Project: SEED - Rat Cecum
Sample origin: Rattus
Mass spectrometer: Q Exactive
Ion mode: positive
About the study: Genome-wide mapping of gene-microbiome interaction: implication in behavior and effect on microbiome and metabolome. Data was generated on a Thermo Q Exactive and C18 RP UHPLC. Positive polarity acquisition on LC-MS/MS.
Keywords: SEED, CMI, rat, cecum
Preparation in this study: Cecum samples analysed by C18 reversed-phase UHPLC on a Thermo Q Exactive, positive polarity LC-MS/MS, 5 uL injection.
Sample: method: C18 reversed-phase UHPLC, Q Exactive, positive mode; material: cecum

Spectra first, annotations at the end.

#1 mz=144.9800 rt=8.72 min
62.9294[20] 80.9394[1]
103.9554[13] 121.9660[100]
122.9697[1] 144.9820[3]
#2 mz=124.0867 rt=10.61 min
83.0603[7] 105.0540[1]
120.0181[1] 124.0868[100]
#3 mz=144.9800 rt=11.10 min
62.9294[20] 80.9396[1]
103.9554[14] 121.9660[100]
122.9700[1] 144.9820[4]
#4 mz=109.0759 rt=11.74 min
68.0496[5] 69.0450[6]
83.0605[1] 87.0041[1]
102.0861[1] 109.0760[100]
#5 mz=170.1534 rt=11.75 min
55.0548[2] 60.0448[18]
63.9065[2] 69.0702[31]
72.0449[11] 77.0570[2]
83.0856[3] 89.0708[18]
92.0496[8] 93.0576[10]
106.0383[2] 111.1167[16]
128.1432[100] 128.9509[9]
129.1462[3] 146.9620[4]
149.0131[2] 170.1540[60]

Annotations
1 (144.9800): Unassigned.
2 (124.0867): Ion formula C6H10N3+; adduct and structure open.
Peak formulas, by exact mass: 83.0603 C4H7N2+ (loss of C2H3N); 124.0868 C6H10N3+ precursor
3 (144.9800): Unknown.
4 (109.0759): Ion formula C6H9N2+; adduct and structure open.
Peak formulas, by exact mass: 68.0496 C4H6N+ (loss of C2H3N); 69.0450 C3H5N2+ (loss of C3H4); 83.0605 C4H7N2+ (loss of C2H2); 109.0760 C6H9N2+ precursor
5 (170.1534): Ion formula C10H20NO+; adduct and structure open.
Peak formulas, by exact mass: 60.0448 C2H6NO+; 69.0702 C5H9+; 72.0449 C3H6NO+ (loss of C7H14); 111.1167 C8H15+ (loss of C2H5NO); 128.1432 C8H18N+ (loss of C2H2O); 170.1540 C10H20NO+ precursor
